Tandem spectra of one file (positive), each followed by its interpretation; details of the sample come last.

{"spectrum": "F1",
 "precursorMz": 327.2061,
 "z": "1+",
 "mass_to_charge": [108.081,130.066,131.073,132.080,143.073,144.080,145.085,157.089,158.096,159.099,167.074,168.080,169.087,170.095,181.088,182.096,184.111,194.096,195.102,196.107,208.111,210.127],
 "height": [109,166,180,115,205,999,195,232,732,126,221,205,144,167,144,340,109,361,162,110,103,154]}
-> Ion C20H27N2O2+, likely [M+H]+ of C20H26N2O2; structure open.
Chance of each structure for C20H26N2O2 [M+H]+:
- Ajmaline, CCC1C2CC3C4N(C)c5ccccc5C45CC(C2C5O)N3C1O 0.22
- CCC(C=O)C1CC2NC3CC4(c5ccccc5N(C)C24)C(O)C31 0.10
- CCC1(O)CN2C3CC45c6ccccc6N(C)C4C2CC1C3C5O 0.07
- not listed 0.61
Fragment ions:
- 108.081 C7H10N+
- 130.066 C9H8N+
- 132.080 C9H10N+
- 144.080 C10H10N+
- 158.096 C11H12N+
- 168.080 C12H10N+
- 170.095 C12H12N+
- 182.096 C13H12N+
- 184.111 C13H14N+
- 194.096 C14H12N+
- 208.111 C15H14N+
- 210.127 C15H16N+

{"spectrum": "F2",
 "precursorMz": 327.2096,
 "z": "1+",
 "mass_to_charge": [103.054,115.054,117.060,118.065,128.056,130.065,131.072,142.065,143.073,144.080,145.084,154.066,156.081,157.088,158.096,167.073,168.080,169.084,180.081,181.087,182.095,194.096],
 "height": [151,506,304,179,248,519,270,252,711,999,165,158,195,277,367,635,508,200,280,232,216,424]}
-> Formula C20H26N2O2, ion [M+H]+. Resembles Ajmaline (CCC1C2CC3C4N(C)c5ccccc5C45CC(C2C5O)N3C1O) but not peak for peak; possibly an isomer. Belongs to Alkaloids and derivatives / Ajmaline-sarpagine alkaloids.
Fragment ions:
- 103.054 C8H7+
- 115.054 C9H7+
- 118.065 C8H8N+
- 130.065 C9H8N+
- 142.065 C10H8N+
- 144.080 C10H10N+
- 154.066 C11H8N+
- 156.081 C11H10N+
- 158.096 C11H12N+
- 168.080 C12H10N+
- 180.081 C13H10N+
- 182.095 C13H12N+
- 194.096 C14H12N+

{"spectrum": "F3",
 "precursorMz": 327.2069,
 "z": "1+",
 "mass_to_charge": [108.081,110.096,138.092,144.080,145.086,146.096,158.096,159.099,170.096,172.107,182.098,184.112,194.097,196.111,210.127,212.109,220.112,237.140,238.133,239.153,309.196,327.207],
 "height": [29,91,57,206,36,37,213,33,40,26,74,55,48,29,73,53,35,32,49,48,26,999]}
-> Ion C20H27N2O2+, likely [M+H]+ of C20H26N2O2; structure open.
Chance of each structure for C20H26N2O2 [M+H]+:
- Ajmaline, CCC1C2CC3C4N(C)c5ccccc5C45CC(C2C5O)N3C1O 0.22
- CCC(C=O)C1CC2NC3CC4(c5ccccc5N(C)C24)C(O)C31 0.10
- CCC1(O)CN2C3CC45c6ccccc6N(C)C4C2CC1C3C5O 0.07
- not listed 0.61
Fragment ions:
- 108.081 C7H10N+
- 110.096 C7H12N+
- 138.092 C8H12NO+
- 144.080 C10H10N+
- 146.096 C10H12N+
- 158.096 C11H12N+
- 170.096 C12H12N+
- 182.098 C13H12N+
- 184.112 C13H14N+
- 194.097 C14H12N+
- 196.111 C14H14N+
- 210.127 C15H16N+
- 237.140 C16H17N2+
- 239.153 C16H19N2+
- 309.196 C20H25N2O+
- 327.207 C20H27N2O2+ precursor

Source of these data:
Preparation in this study: Each alkaloid diluted to 1 mg/mL in methanol; Agilent 1260 HPLC with 6530 ESI-Q-TOF, positive mode, Sunfire C18 column, water/methanol formic acid gradient 30 min, MS/MS at 30, 50, 70 eV.
Run details: method: Agilent 6530 ESI-Q-TOF positive mode, C18, MS/MS 30/50/70 eV; extract: methanol; run type: standard; material: standard: Ajmaline
Study: MetaboLights MTBLS142 - GNPS Collected tandem mass spectrometry data on monoterpene indole alkaloids from natural product chemistry research
